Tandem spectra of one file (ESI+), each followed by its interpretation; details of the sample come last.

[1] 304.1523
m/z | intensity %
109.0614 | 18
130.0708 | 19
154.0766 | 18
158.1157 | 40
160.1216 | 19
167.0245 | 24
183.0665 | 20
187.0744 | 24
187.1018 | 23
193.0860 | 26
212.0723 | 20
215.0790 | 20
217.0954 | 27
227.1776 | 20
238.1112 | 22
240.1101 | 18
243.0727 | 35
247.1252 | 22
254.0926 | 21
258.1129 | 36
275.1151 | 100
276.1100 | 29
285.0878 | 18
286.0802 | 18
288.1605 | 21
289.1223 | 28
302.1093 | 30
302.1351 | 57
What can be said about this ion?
Unassigned. Eluted at 2.0 min.

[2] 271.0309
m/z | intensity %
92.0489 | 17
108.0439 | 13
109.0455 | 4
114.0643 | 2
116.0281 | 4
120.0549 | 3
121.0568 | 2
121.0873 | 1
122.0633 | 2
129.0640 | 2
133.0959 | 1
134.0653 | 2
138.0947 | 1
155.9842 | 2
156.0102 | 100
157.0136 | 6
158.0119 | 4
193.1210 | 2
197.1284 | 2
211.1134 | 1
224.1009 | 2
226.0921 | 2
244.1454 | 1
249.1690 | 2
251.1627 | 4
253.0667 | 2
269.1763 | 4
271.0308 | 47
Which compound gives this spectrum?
C9H10N4O2S2, seen as [M+H]+; assigned to sulfamethizole, Cc1nnc(NS(=O)(=O)c2ccc(N)cc2)s1. Class: Benzene and substituted derivatives. Estimated probability 0.91. Eluted at 2.5 min.
Assigned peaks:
- 92.0489 C6H6N+ (*c1ccc(N)cc1)
- 108.0439 C6H6NO+
- 116.0281 C3H6N3S+
- 156.0102 C6H6NO2S+ (*S(=O)(=O)c1ccc(N)cc1)
- 271.0308 C9H11N4O2S2+ (precursor)
Candidates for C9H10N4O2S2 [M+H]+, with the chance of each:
- sulfamethizole, Cc1nnc(NS(=O)(=O)c2ccc(N)cc2)s1 0.91
- none of these 0.09

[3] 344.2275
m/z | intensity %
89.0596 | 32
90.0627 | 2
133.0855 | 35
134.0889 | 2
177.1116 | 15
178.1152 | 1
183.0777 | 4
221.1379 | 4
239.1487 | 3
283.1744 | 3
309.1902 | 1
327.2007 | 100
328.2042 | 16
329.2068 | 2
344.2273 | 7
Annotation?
C14H30O8, seen as [M+NH4]+; assigned to heptaethylene glycol, OCCOCCOCCOCCOCCOCCOCCO. Class: Organooxygen compounds. Estimated probability 0.97. Eluted at 2.3 min.
Assigned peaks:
- 89.0596 C4H9O2+ (*CCOCCO)
- 133.0855 C6H13O3+ (*CCOCCOCCO)
- 177.1116 C8H17O4+ (*CCOCCOCCOCCO)
- 327.2007 C14H31O8+
- 344.2273 C14H34NO8+ (precursor)
Candidates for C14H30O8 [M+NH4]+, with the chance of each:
- heptaethylene glycol, OCCOCCOCCOCCOCCOCCOCCO 0.97
- none of these 0.03

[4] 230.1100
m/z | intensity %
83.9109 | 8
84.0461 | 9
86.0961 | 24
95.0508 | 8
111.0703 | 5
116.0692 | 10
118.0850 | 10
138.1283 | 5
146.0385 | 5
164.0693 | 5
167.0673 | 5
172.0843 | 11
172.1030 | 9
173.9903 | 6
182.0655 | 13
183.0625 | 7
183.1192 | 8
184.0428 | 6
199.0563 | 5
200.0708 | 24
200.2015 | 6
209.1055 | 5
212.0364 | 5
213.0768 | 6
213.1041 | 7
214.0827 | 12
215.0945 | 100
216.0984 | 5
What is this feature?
Not annotated. Eluted at 1.4 min.

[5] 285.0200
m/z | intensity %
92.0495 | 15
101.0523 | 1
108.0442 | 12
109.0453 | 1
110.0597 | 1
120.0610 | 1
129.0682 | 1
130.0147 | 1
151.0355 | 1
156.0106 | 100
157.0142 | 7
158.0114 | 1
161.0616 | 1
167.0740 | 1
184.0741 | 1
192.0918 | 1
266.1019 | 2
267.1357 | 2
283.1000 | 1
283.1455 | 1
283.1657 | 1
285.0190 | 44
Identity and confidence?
[M+H]+, C10H9ClN4O2S, Nc1ccc(S(=O)(=O)Nc2ccc(Cl)nn2)cc1, Sulfachloropyridazine [level 2] Ambiguous: Sulfaclozine (Nc1ccc(S(=O)(=O)Nc2cncc(Cl)n2)cc1) fits too. (Benzenoids / Benzene and substituted derivatives). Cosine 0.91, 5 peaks. Eluted at 2.8 min.
Assigned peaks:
- 92.0495 C6H6N+
- 108.0442 C6H6NO+
- 110.0597 C6H8NO+
- 156.0106 C6H6NO2S+
- 285.0190 C10H10ClN4O2S+ (precursor)

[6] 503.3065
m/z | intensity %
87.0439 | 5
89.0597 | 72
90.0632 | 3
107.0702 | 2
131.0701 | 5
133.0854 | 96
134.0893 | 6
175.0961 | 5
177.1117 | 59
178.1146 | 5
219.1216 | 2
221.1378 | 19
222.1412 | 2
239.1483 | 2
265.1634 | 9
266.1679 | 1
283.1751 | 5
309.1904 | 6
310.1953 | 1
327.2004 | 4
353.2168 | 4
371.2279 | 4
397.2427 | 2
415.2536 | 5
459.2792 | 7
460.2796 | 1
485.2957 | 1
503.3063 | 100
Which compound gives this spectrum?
[M+H]+ of undecaethylene glycol (C22H46O12); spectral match. OCCOCCOCCOCCOCCOCCOCCOCCOCCOCCOCCO. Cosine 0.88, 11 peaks. Eluted at 2.8 min.
Assigned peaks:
- 87.0439 C4H7O2+
- 89.0597 C4H9O2+ (*CCOCCO)
- 107.0702 C4H11O3+ (*OCCOCCO)
- 131.0701 C6H11O3+
- 133.0854 C6H13O3+ (*CCOCCOCCO)
- 175.0961 C8H15O4+
- 177.1117 C8H17O4+ (*CCOCCOCCOCCO)
- 221.1378 C10H21O5+ (*CCOCCOCCOCCOCCO)
- 239.1483 C10H23O6+ (*OCCOCCOCCOCCOCCO)
- 265.1634 C12H25O6+ (*CCOCCOCCOCCOCCOCCO)
- 283.1751 C12H27O7+ (*OCCOCCOCCOCCOCCOCCO)
- 327.2004 C14H31O8+ (*OCCOCCOCCOCCOCCOCCOCCO)
- 503.3063 C22H47O12+ (precursor)

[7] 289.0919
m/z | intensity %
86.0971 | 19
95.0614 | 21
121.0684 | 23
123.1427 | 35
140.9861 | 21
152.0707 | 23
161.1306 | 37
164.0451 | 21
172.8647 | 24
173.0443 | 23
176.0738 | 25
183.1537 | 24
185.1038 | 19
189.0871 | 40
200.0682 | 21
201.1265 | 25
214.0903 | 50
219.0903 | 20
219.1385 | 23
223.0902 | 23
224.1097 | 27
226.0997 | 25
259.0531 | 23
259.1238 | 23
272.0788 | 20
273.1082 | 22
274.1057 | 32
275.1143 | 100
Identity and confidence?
No confident match or formula. Eluted at 1.7 min.

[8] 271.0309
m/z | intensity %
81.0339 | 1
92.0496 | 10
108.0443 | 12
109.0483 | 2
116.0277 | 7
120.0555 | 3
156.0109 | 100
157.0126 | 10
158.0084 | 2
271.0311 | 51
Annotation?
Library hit: sulfamethizole; C9H10N4O2S2; [M+H]+; Cc1nnc(NS(=O)(=O)c2ccc(N)cc2)s1. Compound class: Benzenoids / Benzene and substituted derivatives. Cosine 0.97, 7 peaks. Eluted at 2.5 min.
Assigned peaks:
- 92.0496 C6H6N+ (*c1ccc(N)cc1)
- 108.0443 C6H6NO+
- 116.0277 C3H6N3S+
- 156.0109 C6H6NO2S+ (*S(=O)(=O)c1ccc(N)cc1)
- 158.0084 C6H8NS2+
- 271.0311 C9H11N4O2S2+ (precursor)

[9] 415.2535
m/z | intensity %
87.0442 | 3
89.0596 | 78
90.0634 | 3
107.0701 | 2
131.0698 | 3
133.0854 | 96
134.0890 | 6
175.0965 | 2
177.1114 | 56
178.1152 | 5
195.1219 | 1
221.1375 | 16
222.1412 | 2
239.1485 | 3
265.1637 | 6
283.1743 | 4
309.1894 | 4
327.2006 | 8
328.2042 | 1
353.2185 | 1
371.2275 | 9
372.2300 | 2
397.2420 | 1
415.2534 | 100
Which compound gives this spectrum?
[M+H]+ of Nonaethylene glycol (C18H38O10); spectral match. OCCOCCOCCOCCOCCOCCOCCOCCOCCO. Compound class: Organooxygen compounds. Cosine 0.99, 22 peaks. Eluted at 2.6 min.
Assigned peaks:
- 87.0442 C4H7O2+
- 89.0596 C4H9O2+ (*CCOCCO)
- 107.0701 C4H11O3+ (*OCCOCCO)
- 131.0698 C6H11O3+
- 133.0854 C6H13O3+ (*CCOCCOCCO)
- 175.0965 C8H15O4+
- 177.1114 C8H17O4+ (*CCOCCOCCOCCO)
- 195.1219 C8H19O5+ (*OCCOCCOCCOCCO)
- 221.1375 C10H21O5+ (*CCOCCOCCOCCOCCO)
- 239.1485 C10H23O6+ (*OCCOCCOCCOCCOCCO)
- 265.1637 C12H25O6+ (*CCOCCOCCOCCOCCOCCO)
- 283.1743 C12H27O7+ (*OCCOCCOCCOCCOCCOCCO)
- 309.1894 C14H29O7+ (*CCOCCOCCOCCOCCOCCOCCO)
- 327.2006 C14H31O8+ (*OCCOCCOCCOCCOCCOCCOCCO)
- 371.2275 C16H35O9+
- 397.2420 C18H37O9+
- 415.2534 C18H39O10+ (precursor)

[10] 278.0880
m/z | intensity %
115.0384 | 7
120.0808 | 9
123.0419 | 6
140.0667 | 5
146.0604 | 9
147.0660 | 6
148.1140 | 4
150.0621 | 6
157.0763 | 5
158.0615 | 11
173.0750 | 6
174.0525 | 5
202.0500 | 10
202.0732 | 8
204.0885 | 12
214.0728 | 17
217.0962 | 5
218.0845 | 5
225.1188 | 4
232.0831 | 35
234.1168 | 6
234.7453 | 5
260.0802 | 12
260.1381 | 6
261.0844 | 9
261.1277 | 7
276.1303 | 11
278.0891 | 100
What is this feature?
C11H12N5O4+; most likely C11H11N5O4 as [M+H]+. No structure assigned. Estimated probability 0.81. Eluted at 0.7 min.
Assigned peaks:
- 115.0384 C5H7O3+
- 120.0808 C8H10N+
- 123.0419 C5H5N3O+•
- 146.0604 C9H8NO+
- 147.0660 C7H7N4+
- 157.0763 C10H9N2+
- 174.0525 C8H6N4O+•
- 204.0885 C9H10N5O+
- 214.0728 C10H8N5O+
- 217.0962 C10H11N5O+•
- 232.0831 C10H10N5O2+
- 261.0844 C11H11N5O3+•
- 278.0891 C11H12N5O4+ (precursor)

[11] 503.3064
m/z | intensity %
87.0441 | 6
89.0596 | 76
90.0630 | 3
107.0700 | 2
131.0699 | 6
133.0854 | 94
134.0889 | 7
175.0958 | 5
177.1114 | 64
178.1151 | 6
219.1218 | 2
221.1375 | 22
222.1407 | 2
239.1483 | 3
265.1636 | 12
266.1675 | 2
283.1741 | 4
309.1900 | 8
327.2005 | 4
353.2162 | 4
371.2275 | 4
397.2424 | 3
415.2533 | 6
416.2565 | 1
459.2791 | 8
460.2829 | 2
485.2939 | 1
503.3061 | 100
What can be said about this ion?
Level 2: undecaethylene glycol | C22H46O12 | [M+H]+ | OCCOCCOCCOCCOCCOCCOCCOCCOCCOCCOCCO. Compound class: Organic oxygen compounds > Organooxygen compounds. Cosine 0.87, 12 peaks. Eluted at 2.8 min.
Assigned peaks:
- 87.0441 C4H7O2+
- 89.0596 C4H9O2+ (*CCOCCO)
- 107.0700 C4H11O3+ (*OCCOCCO)
- 131.0699 C6H11O3+
- 133.0854 C6H13O3+ (*CCOCCOCCO)
- 175.0958 C8H15O4+
- 177.1114 C8H17O4+ (*CCOCCOCCOCCO)
- 221.1375 C10H21O5+ (*CCOCCOCCOCCOCCO)
- 239.1483 C10H23O6+ (*OCCOCCOCCOCCOCCO)
- 265.1636 C12H25O6+ (*CCOCCOCCOCCOCCOCCO)
- 283.1741 C12H27O7+ (*OCCOCCOCCOCCOCCOCCO)
- 327.2005 C14H31O8+ (*OCCOCCOCCOCCOCCOCCOCCO)
- 503.3061 C22H47O12+ (precursor)

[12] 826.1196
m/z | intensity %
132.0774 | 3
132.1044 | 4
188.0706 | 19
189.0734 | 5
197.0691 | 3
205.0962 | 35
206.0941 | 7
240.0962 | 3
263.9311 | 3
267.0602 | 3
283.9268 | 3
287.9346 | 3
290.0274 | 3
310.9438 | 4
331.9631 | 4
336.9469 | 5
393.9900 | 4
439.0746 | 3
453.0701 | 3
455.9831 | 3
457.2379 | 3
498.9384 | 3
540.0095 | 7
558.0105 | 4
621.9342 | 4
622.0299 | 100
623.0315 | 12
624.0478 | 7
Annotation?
Unknown. Eluted at 1.5 min.

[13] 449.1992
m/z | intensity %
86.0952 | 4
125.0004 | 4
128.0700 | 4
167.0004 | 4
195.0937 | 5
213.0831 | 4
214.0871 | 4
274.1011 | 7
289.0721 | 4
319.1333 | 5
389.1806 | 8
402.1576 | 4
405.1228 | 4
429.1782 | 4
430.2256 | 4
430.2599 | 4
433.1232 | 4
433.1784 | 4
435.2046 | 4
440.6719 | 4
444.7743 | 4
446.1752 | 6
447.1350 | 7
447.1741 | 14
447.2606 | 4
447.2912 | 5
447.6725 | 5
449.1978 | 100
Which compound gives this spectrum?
No confident match or formula. Eluted at 2.2 min.

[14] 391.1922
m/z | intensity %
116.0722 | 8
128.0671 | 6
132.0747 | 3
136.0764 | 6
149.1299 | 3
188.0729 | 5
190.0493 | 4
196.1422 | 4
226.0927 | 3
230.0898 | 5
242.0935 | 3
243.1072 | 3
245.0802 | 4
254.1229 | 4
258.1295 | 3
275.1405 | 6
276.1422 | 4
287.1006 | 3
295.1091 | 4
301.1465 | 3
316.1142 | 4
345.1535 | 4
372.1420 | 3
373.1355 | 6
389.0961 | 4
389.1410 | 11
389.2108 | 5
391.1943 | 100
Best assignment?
Unknown. Eluted at 2.7 min.

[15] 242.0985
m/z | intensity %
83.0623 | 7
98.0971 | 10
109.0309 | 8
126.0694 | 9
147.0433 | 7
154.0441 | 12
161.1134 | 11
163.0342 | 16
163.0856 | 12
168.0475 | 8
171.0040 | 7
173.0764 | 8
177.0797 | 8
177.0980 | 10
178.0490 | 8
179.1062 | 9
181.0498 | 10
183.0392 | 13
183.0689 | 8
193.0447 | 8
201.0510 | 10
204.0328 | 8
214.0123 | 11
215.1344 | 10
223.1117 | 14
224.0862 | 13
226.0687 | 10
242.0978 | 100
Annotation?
Not annotated. Eluted at 0.8 min.

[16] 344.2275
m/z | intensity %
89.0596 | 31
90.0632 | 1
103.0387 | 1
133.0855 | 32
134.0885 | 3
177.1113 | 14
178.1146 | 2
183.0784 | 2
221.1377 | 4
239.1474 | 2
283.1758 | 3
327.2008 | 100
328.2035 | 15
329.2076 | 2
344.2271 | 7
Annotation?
C14H30O8, seen as [M+NH4]+; assigned to heptaethylene glycol, OCCOCCOCCOCCOCCOCCOCCO. Estimated probability 0.97. Eluted at 2.4 min.
Assigned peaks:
- 89.0596 C4H9O2+ (*CCOCCO)
- 133.0855 C6H13O3+ (*CCOCCOCCO)
- 177.1113 C8H17O4+ (*CCOCCOCCOCCO)
- 327.2008 C14H31O8+
- 344.2271 C14H34NO8+ (precursor)
Candidates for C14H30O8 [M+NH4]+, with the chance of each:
- heptaethylene glycol, OCCOCCOCCOCCOCCOCCOCCO 0.97
- none of these 0.03

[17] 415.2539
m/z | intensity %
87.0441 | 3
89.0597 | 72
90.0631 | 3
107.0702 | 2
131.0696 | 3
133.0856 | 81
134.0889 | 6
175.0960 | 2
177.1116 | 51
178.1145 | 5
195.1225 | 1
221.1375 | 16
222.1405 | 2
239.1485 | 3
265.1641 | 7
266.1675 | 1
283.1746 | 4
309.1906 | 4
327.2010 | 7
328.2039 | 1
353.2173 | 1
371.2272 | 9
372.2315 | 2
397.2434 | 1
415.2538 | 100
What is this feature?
Nonaethylene glycol, C18H38O10, [M+H]+, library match (level 2). SMILES OCCOCCOCCOCCOCCOCCOCCOCCOCCO. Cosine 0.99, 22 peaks. Eluted at 2.6 min.
Assigned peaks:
- 87.0441 C4H7O2+
- 89.0597 C4H9O2+ (*CCOCCO)
- 107.0702 C4H11O3+ (*OCCOCCO)
- 131.0696 C6H11O3+
- 133.0856 C6H13O3+ (*CCOCCOCCO)
- 175.0960 C8H15O4+
- 177.1116 C8H17O4+ (*CCOCCOCCOCCO)
- 195.1225 C8H19O5+ (*OCCOCCOCCOCCO)
- 221.1375 C10H21O5+ (*CCOCCOCCOCCOCCO)
- 239.1485 C10H23O6+ (*OCCOCCOCCOCCOCCO)
- 265.1641 C12H25O6+ (*CCOCCOCCOCCOCCOCCO)
- 283.1746 C12H27O7+ (*OCCOCCOCCOCCOCCOCCO)
- 309.1906 C14H29O7+ (*CCOCCOCCOCCOCCOCCOCCO)
- 327.2010 C14H31O8+ (*OCCOCCOCCOCCOCCOCCOCCO)
- 353.2173 C16H33O8+ (*CCOCCOCCOCCOCCOCCOCCOCCO)
- 371.2272 C16H35O9+
- 397.2434 C18H37O9+
- 415.2538 C18H39O10+ (precursor)

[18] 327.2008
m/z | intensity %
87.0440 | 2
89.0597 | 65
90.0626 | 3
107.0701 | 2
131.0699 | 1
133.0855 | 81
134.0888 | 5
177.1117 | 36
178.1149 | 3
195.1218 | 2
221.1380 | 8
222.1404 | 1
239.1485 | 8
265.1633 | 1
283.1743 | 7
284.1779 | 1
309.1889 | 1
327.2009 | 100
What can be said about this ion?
Ion formula C14H31O8+; adduct and structure open. Class: Organooxygen compounds. Estimated probability 1.00. Eluted at 2.3 min.
Assigned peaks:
- 89.0597 C4H9O2+
- 133.0855 C6H13O3+
- 177.1117 C8H17O4+
- 221.1380 C10H21O5+
- 239.1485 C10H23O6+
- 283.1743 C12H27O7+
- 327.2009 C14H31O8+ (precursor)

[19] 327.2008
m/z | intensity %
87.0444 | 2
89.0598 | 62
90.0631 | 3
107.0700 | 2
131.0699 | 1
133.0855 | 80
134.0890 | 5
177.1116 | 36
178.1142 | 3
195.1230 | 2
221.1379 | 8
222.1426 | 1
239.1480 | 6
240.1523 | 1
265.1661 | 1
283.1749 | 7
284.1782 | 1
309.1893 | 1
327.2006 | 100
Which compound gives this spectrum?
Ion formula C14H31O8+; adduct and structure open. Class: Organooxygen compounds. Estimated probability 1.00. Eluted at 2.3 min.
Assigned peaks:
- 89.0598 C4H9O2+
- 133.0855 C6H13O3+
- 177.1116 C8H17O4+
- 221.1379 C10H21O5+
- 239.1480 C10H23O6+
- 283.1749 C12H27O7+
- 327.2006 C14H31O8+ (precursor)

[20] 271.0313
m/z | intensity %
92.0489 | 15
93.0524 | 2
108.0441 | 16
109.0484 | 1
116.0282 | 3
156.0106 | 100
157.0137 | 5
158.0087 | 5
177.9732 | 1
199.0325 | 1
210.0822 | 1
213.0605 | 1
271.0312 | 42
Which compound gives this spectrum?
[M+H]+, C9H10N4O2S2, c1(C)nnc(NS(=O)(=O)c2ccc(N)cc2)s1, sulfamethizole [level 2]. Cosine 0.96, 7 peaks. Eluted at 2.5 min.
Assigned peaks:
- 92.0489 C6H6N+ (*c1ccc(N)cc1)
- 108.0441 C6H6NO+
- 116.0282 C3H6N3S+
- 156.0106 C6H6NO2S+ (*S(=O)(=O)c1ccc(N)cc1)
- 158.0087 C6H8NS2+
- 271.0312 C9H11N4O2S2+ (precursor)

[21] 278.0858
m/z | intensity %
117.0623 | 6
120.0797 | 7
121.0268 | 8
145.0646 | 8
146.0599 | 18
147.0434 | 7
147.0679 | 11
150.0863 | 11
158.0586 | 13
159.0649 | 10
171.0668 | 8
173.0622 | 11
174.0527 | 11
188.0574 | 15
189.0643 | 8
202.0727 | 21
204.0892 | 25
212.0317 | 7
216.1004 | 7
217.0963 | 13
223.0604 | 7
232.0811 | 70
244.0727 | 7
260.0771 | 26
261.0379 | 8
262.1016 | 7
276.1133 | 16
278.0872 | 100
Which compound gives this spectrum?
Not annotated. Eluted at 0.7 min.

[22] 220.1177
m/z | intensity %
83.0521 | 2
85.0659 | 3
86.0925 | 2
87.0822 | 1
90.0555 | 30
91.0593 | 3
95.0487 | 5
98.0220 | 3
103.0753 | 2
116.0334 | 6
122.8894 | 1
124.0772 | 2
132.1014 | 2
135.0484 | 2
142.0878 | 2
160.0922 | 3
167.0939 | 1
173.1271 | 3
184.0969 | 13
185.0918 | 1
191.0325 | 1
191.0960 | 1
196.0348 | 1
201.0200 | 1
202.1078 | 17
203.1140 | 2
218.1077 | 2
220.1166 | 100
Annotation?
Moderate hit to pantothenic acid, CC(C)(CO)C(O)C(=O)NCCC(=O)O; C9H17NO5 as [M+H]+. The formula is firmer than the structure. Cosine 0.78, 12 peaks. Eluted at 0.8 min.
Assigned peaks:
- 90.0555 C3H8NO2+
- 95.0487 C6H7O+
- 103.0753 C5H11O2+
- 116.0334 C4H6NO3+
- 184.0969 C9H14NO3+
- 202.1078 C9H16NO4+
- 220.1166 C9H18NO5+ (precursor)

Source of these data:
Organism or sample type: Homo sapiens
MS platform: maXis impact HD
Sample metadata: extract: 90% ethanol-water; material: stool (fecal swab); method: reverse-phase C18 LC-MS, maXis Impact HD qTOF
Title: American Gut Phase 1 - Metabolomics
Tags: human, stool, fecal, metabolome
Repository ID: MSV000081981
